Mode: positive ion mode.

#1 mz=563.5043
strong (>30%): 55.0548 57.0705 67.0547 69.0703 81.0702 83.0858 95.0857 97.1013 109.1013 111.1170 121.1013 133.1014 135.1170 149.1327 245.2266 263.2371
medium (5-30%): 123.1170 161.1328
The ion is C36H67O4+. Estimated probability 0.97. Observed at 439 s.
Peak assignments: 263.2371 = C18H31O+; 245.2266 = C18H29+; 161.1328 = C12H17+; 149.1327 = C11H17+; 135.1170 = C10H15+; 133.1014 = C10H13+; 123.1170 = C9H15+; 121.1013 = C9H13+; 111.1170 = C8H15+; 109.1013 = C8H13+; 97.1013 = C7H13+; 95.0857 = C7H11+; 83.0858 = C6H11+; 81.0702 = C6H9+; 69.0703 = C5H9+; 67.0547 = C5H7+; 57.0705 = C4H9+; 55.0548 = C4H7+

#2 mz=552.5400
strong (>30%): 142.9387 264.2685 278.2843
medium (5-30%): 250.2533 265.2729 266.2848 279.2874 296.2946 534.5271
Unassigned. Observed at 440 s.

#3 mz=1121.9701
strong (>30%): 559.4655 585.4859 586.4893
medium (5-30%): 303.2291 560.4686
No annotation. Observed at 441 s.

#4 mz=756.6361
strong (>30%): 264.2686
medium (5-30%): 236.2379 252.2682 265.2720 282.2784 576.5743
Fragments are those of a hexosylceramide. Mass fits HexCer 18:1;O2/20:0, C44H85NO8, as [M+H]+. Double-bond positions are not determined. Observed at 448 s.
Peak assignments: 576.5743 = C38H74NO2+; 282.2784 = C18H36NO+; 264.2686 = C18H34N+; 252.2682 = C17H34N+; 236.2379 = C16H30N+

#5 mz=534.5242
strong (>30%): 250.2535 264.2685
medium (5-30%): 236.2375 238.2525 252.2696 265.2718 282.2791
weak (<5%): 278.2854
Cer 35:1;O2, C35H69NO3, [M+H-H2O]+; ceramide by its class-specific fragments. Observed at 449 s.
Peak assignments: 282.2791 = C18H36NO+; 278.2854 = C19H36N+; 264.2685 = C18H34N+; 252.2696 = C17H34N+; 250.2535 = C17H32N+; 238.2525 = C16H32N+; 236.2375 = C16H30N+

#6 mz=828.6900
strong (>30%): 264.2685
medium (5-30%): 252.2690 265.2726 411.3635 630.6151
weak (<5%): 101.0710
Lipid HexCer 42:1;O3 (C48H93NO9, [M+H]+); chains and positions are not fixed. Estimated probability 0.96. Observed at 453 s.
Peak assignments: 411.3635 = C29H47O+; 264.2685 = C18H34N+; 252.2690 = C17H34N+

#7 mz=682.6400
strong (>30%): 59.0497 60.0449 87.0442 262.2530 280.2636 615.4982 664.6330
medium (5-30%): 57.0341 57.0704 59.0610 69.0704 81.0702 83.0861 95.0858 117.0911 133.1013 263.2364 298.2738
C42H84NO5+; most likely C42H83NO5 as [M+H]+. No structure assigned. Estimated probability 0.97. Observed at 458 s.
Peak assignments: 298.2738 = C18H36NO2+; 280.2636 = C18H34NO+; 263.2364 = C18H31O+; 262.2530 = C18H32N+; 133.1013 = C10H13+; 117.0911 = C6H13O2+; 95.0858 = C7H11+; 87.0442 = C4H7O2+; 83.0861 = C6H11+; 81.0702 = C6H9+; 69.0704 = C5H9+; 60.0449 = C2H6NO+; 59.0497 = C3H7O+; 57.0704 = C4H9+; 57.0341 = C3H5O+

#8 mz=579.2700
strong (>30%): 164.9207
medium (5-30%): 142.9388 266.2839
Unknown. Observed at 459 s.

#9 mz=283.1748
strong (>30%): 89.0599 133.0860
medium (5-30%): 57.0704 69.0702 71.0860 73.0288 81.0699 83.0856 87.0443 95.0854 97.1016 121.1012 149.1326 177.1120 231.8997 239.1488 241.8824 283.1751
The ion is C12H27O7+. Likely class: Organooxygen compounds. May be an in-source fragment. Estimated probability 1.00. Observed at 478 s.
Peak assignments: 283.1751 = C12H27O7+ precursor; 239.1488 = C10H23O6+ (loss of C2H4O); 177.1120 = C8H17O4+; 149.1326 = C11H17+; 133.0860 = C6H13O3+; 121.1012 = C9H13+; 97.1016 = C7H13+; 95.0854 = C7H11+; 89.0599 = C4H9O2+; 87.0443 = C4H7O2+; 83.0856 = C6H11+; 81.0699 = C6H9+; 73.0288 = C3H5O2+; 71.0860 = C5H11+; 69.0702 = C5H9+; 57.0704 = C4H9+

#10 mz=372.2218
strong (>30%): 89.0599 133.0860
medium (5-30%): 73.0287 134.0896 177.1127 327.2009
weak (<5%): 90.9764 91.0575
C15H34NO9+; most likely C15H30O9 as [M+NH4]+. No structure assigned. Likely class: Carboxylic acids and derivatives. Estimated probability 0.97. Observed at 487 s.
Peak assignments: 327.2009 = C14H31O8+ (loss of CH3NO); 177.1127 = C8H17O4+; 133.0860 = C6H13O3+; 89.0599 = C4H9O2+; 73.0287 = C3H5O2+
Structure candidates for C15H30O9 [M+NH4]+, most likely first: O=COCCOCCOCCOCCOCCOCCOCCO (in silico), p=0.22; O=C(O)CCOCCOCCOCCOCCOCCOCCO, p=0.05; something else, p=0.73

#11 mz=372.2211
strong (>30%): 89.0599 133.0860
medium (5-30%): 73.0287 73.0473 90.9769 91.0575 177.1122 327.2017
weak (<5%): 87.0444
C15H34NO9+; most likely C15H30O9 as [M+NH4]+. No structure assigned. Likely class: Carboxylic acids and derivatives. Estimated probability 0.96. Observed at 525 s.
Peak assignments: 327.2017 = C14H31O8+ (loss of CH3NO); 177.1122 = C8H17O4+; 133.0860 = C6H13O3+; 89.0599 = C4H9O2+; 87.0444 = C4H7O2+; 73.0287 = C3H5O2+
Structure candidates for C15H30O9 [M+NH4]+, most likely first: O=COCCOCCOCCOCCOCCOCCOCCO (in silico), p=0.22; O=C(O)CCOCCOCCOCCOCCOCCOCCO, p=0.05; something else, p=0.73

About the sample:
Species: Homo sapiens
MS platform: Q Exactive
Method: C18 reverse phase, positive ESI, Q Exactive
Time: day 7
Extract: ethanol-water (9:1)
Material: feces
Keywords: SEED, untargeted metabolomics, fecal
MassIVE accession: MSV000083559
